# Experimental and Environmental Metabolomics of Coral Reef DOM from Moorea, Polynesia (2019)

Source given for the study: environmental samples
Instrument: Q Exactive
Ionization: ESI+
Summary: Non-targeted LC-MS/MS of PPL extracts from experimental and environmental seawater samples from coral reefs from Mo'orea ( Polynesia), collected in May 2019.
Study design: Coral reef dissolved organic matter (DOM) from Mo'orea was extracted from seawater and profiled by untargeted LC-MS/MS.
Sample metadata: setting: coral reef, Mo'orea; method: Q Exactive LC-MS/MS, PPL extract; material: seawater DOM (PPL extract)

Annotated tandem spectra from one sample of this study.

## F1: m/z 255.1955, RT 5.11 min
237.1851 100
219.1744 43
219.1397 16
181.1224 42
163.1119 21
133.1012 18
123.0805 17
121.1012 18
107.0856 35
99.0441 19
C15H27O3+; most likely C15H26O3 as [M+H]+. No structure assigned.
Peak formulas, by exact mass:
99.0441 = C5H7O2+ loss of C10H20O
107.0856 = C8H11+ loss of C7H16O3
181.1224 = C11H17O2+ loss of C4H10O
219.1744 = C15H23O+ loss of 2 H2O
237.1851 = C15H25O2+ loss of H2O

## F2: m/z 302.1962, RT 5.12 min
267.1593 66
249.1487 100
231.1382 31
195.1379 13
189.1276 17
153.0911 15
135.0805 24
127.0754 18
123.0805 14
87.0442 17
Ion formula C15H28NO5+; adduct and structure open.
Peak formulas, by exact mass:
87.0442 = C4H7O2+
127.0754 = C7H11O2+ loss of C8H17NO3
135.0805 = C9H11O+ loss of C6H17NO4
153.0911 = C9H13O2+ loss of C6H15NO3
189.1276 = C13H17O+ loss of C2H11NO4
195.1379 = C12H19O2+ loss of C3H9NO3
231.1382 = C15H19O2+ loss of H9NO3
249.1487 = C15H21O3+ loss of 2 H2O + NH3
267.1593 = C15H23O4+ loss of H2O + NH3

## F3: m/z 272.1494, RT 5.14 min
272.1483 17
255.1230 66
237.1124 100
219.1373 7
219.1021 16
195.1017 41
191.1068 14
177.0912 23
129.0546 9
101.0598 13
C13H22NO5+; most likely C13H18O5 as [M+NH4]+. No structure assigned.
Peak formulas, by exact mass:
101.0598 = C5H9O2+ loss of C8H13NO3
129.0546 = C6H9O3+ loss of C7H13NO2
177.0912 = C11H13O2+ loss of C2H9NO3
191.1068 = C12H15O2+ loss of CH7NO3
195.1017 = C11H15O3+ loss of C2H7NO2
219.1021 = C13H15O3+ loss of 2 H2O + NH3
237.1124 = C13H17O4+ loss of H2O + NH3
255.1230 = C13H19O5+ loss of NH3
272.1483 = C13H22NO5+ precursor

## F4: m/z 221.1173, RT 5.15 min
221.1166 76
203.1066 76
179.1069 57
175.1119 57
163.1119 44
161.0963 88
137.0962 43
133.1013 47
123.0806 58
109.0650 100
Ion formula C13H17O3+; adduct and structure open.
Peak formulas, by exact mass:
109.0650 = C7H9O+ loss of C6H8O2
137.0962 = C9H13O+ loss of C4H4O2
161.0963 = C11H13O+ loss of C2H4O2
163.1119 = C11H15O+ loss of C2H2O2
175.1119 = C12H15O+ loss of CH2O2
179.1069 = C11H15O2+ loss of C2H2O
203.1066 = C13H15O2+ loss of H2O
221.1166 = C13H17O3+ precursor

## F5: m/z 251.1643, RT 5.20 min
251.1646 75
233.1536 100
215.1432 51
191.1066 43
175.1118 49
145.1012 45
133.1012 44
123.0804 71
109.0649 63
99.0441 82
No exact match. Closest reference: 7-methylidene-10-oxo-4-propan-2-ylundec-5-enoic acid, C=C(C=CC(CCC(=O)O)C(C)C)CCC(C)=O ([M+H]+ 253.1798), shifted by -2.0157 (-H2). Ion C15H23O3+, neutral C15H22O3. The formula is firmer than the structure.
Peak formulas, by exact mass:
99.0441 = C5H7O2+ loss of C10H16O
109.0649 = C7H9O+ loss of C8H14O2
145.1012 = C11H13+ loss of C4H10O3
175.1118 = C12H15O+ loss of C3H8O2
215.1432 = C15H19O+ loss of 2 H2O
233.1536 = C15H21O2+ loss of H2O
251.1646 = C15H23O3+ precursor

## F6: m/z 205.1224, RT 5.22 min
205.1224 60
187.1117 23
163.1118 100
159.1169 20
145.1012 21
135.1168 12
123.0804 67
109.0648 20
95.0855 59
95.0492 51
Ion formula C13H17O2+; adduct and structure open.
Peak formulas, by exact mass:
95.0492 = C6H7O+ loss of C7H10O
95.0855 = C7H11+ loss of C6H6O2
109.0648 = C7H9O+ loss of C6H8O
135.1168 = C10H15+ loss of C3H2O2
145.1012 = C11H13+ loss of C2H4O2
159.1169 = C12H15+ loss of CH2O2
163.1118 = C11H15O+ loss of C2H2O
187.1117 = C13H15O+ loss of H2O
205.1224 = C13H17O2+ precursor

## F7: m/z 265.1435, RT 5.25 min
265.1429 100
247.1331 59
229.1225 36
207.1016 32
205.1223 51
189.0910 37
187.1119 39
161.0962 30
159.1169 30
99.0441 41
Ion formula C15H21O4+; adduct and structure open.
Peak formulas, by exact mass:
99.0441 = C5H7O2+ loss of C10H14O2
159.1169 = C12H15+ loss of C3H6O4
161.0962 = C11H13O+ loss of C4H8O3
187.1119 = C13H15O+ loss of C2H6O3
189.0910 = C12H13O2+ loss of C3H8O2
205.1223 = C13H17O2+ loss of C2H4O2
207.1016 = C12H15O3+ loss of C3H6O
229.1225 = C15H17O2+ loss of 2 H2O
247.1331 = C15H19O3+ loss of H2O
265.1429 = C15H21O4+ precursor

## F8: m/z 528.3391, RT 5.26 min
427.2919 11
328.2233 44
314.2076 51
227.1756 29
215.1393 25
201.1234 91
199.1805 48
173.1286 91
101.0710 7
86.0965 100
C25H46N5O7+; most likely C25H45N5O7 as [M+H]+. No structure assigned.
Peak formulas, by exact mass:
86.0965 = C5H12N+
101.0710 = C4H9N2O+
173.1286 = C8H17N2O2+
199.1805 = C11H23N2O+
201.1234 = C9H17N2O3+
215.1393 = C10H19N2O3+
227.1756 = C12H23N2O2+
314.2076 = C15H28N3O4+
328.2233 = C16H30N3O4+
427.2919 = C21H39N4O5+ loss of C4H7NO2

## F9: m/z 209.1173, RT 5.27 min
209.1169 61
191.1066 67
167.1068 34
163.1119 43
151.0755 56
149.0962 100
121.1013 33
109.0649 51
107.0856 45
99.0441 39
Ion formula C12H17O3+; adduct and structure open.
Peak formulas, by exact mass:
99.0441 = C5H7O2+ loss of C7H10O
107.0856 = C8H11+ loss of C4H6O3
109.0649 = C7H9O+ loss of C5H8O2
149.0962 = C10H13O+ loss of C2H4O2
151.0755 = C9H11O2+ loss of C3H6O
163.1119 = C11H15O+ loss of CH2O2
167.1068 = C10H15O2+ loss of C2H2O
191.1066 = C12H15O2+ loss of H2O
209.1169 = C12H17O3+ precursor

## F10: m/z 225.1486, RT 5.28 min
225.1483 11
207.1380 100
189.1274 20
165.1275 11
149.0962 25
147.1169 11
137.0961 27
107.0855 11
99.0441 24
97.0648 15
Ion formula C13H21O3+; adduct and structure open.
Peak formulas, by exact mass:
97.0648 = C6H9O+ loss of C7H12O2
99.0441 = C5H7O2+ loss of C8H14O
107.0855 = C8H11+ loss of C5H10O3
137.0961 = C9H13O+ loss of C4H8O2
147.1169 = C11H15+ loss of C2H6O3
149.0962 = C10H13O+ loss of C3H8O2
165.1275 = C11H17O+ loss of C2H4O2
189.1274 = C13H17O+ loss of 2 H2O
207.1380 = C13H19O2+ loss of H2O
225.1483 = C13H21O3+ precursor

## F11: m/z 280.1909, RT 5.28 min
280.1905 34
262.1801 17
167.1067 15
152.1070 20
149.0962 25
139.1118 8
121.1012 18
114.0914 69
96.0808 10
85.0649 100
Ion formula C16H26NO3+; adduct and structure open.
Peak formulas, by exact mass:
85.0649 = C5H9O+ loss of C11H17NO2
96.0808 = C6H10N+ loss of C10H16O3
114.0914 = C6H12NO+ loss of C10H14O2
139.1118 = C9H15O+ loss of C7H11NO2
149.0962 = C10H13O+ loss of C6H13NO2
152.1070 = C9H14NO+ loss of C7H12O2
167.1067 = C10H15O2+ loss of C6H11NO
262.1801 = C16H24NO2+ loss of H2O
280.1905 = C16H26NO3+ precursor

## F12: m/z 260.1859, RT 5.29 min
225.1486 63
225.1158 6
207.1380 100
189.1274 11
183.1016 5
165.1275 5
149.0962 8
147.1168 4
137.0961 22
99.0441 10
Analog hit: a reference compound | CC(C)(O)C1CC=C(CCO)C(O)C1 | [M+NH4]+ | delta +42.0106 | +C2H2O. Formula C13H22O4, [M+NH4]+. The formula is firmer than the structure.
Peak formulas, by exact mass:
137.0961 = C9H13O+ loss of C4H13NO3
147.1168 = C11H15+ loss of C2H11NO4
149.0962 = C10H13O+ loss of C3H13NO3
165.1275 = C11H17O+ loss of C2H9NO3
189.1274 = C13H17O+ loss of H9NO3
207.1380 = C13H19O2+ loss of 2 H2O + NH3
225.1486 = C13H21O3+ loss of H2O + NH3

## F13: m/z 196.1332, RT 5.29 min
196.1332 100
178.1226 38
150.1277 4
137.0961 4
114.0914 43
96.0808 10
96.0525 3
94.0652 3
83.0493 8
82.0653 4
Ion formula C11H18NO2+; adduct and structure open.
Peak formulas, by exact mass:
82.0653 = C5H8N+ loss of C6H10O2
83.0493 = C5H7O+ loss of C6H11NO
94.0652 = C6H8N+ loss of C5H10O2
96.0808 = C6H10N+ loss of C5H8O2
114.0914 = C6H12NO+ loss of C5H6O
137.0961 = C9H13O+ loss of C2H5NO
150.1277 = C10H16N+ loss of CH2O2
178.1226 = C11H16NO+ loss of H2O
196.1332 = C11H18NO2+ precursor

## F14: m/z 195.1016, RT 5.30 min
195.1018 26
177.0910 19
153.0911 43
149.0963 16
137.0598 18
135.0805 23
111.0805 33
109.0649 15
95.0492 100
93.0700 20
Ion formula C11H15O3+; adduct and structure open.
Peak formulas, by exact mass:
93.0700 = C7H9+ loss of C4H6O3
95.0492 = C6H7O+ loss of C5H8O2
109.0649 = C7H9O+ loss of C4H6O2
111.0805 = C7H11O+ loss of C4H4O2
135.0805 = C9H11O+ loss of C2H4O2
137.0598 = C8H9O2+ loss of C3H6O
149.0963 = C10H13O+ loss of CH2O2
153.0911 = C9H13O2+ loss of C2H2O
177.0910 = C11H13O2+ loss of H2O
195.1018 = C11H15O3+ precursor

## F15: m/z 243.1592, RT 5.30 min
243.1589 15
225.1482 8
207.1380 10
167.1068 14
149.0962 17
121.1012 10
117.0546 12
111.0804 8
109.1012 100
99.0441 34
C13H23O4+; most likely C13H22O4 as [M+H]+. No structure assigned.
Peak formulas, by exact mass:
99.0441 = C5H7O2+ loss of C8H16O2
109.1012 = C8H13+ loss of C5H10O4
111.0804 = C7H11O+ loss of C6H12O3
117.0546 = C5H9O3+ loss of C8H14O
149.0962 = C10H13O+ loss of C3H10O3
167.1068 = C10H15O2+ loss of C3H8O2
207.1380 = C13H19O2+ loss of 2 H2O
225.1482 = C13H21O3+ loss of H2O
243.1589 = C13H23O4+ precursor

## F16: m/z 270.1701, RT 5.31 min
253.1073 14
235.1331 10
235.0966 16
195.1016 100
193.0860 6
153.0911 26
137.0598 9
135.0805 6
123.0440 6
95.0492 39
C14H24NO4+; most likely C14H20O4 as [M+NH4]+. No structure assigned.
Peak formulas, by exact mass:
95.0492 = C6H7O+ loss of C8H17NO3
123.0440 = C7H7O2+ loss of C7H17NO2
135.0805 = C9H11O+ loss of C5H13NO3
137.0598 = C8H9O2+ loss of C6H15NO2
153.0911 = C9H13O2+ loss of C5H11NO2
193.0860 = C11H13O3+ loss of C3H11NO
195.1016 = C11H15O3+ loss of C3H9NO
235.1331 = C14H19O3+ loss of H2O + NH3

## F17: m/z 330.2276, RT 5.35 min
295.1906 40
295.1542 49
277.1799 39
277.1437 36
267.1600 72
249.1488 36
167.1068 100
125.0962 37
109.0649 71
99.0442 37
C17H32NO5+; most likely C17H28O5 as [M+NH4]+. No structure assigned.
Peak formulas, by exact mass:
99.0442 = C5H7O2+
109.0649 = C7H9O+
125.0962 = C8H13O+
167.1068 = C10H15O2+ loss of C7H17NO3
249.1488 = C15H21O3+ loss of C2H11NO2
267.1600 = C15H23O4+ loss of C2H9NO
277.1799 = C17H25O3+ loss of 2 H2O + NH3
295.1906 = C17H27O4+ loss of H2O + NH3

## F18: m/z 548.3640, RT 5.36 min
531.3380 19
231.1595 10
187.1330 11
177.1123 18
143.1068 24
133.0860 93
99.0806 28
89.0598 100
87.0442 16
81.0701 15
C24H54NO12+; most likely C24H50O12 as [M+NH4]+. No structure assigned. Likely class: Organooxygen compounds.
Peak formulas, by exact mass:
81.0701 = C6H9+
87.0442 = C4H7O2+
89.0598 = C4H9O2+
99.0806 = C6H11O+
143.1068 = C8H15O2+
177.1123 = C8H17O4+
187.1330 = C10H19O3+
231.1595 = C12H23O4+
531.3380 = C24H51O12+ loss of NH3

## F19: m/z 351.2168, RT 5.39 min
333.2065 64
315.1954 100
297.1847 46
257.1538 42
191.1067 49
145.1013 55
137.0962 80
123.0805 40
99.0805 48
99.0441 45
Ion formula C20H31O5+; adduct and structure open.
Peak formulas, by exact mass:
99.0441 = C5H7O2+
99.0805 = C6H11O+
137.0962 = C9H13O+
145.1013 = C11H13+
191.1067 = C12H15O2+ loss of C8H16O3
257.1538 = C17H21O2+ loss of C3H10O3
297.1847 = C20H25O2+ loss of 3 H2O
315.1954 = C20H27O3+ loss of 2 H2O
333.2065 = C20H29O4+ loss of H2O

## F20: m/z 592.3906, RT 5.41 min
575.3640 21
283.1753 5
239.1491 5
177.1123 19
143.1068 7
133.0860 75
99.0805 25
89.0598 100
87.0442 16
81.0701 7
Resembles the [M+NH4]+ spectrum of dodecaethylene glycol (OCCOCCOCCOCCOCCOCCOCCOCCOCCOCCOCCOCCO, m/z 564.3590); the precursor differs by +C2H4. Formula C26H54O13, [M+NH4]+. Treat the relationship as a lead only.
Peak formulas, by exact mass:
87.0442 = C4H7O2+
89.0598 = C4H9O2+
177.1123 = C8H17O4+
575.3640 = C26H55O13+ loss of NH3
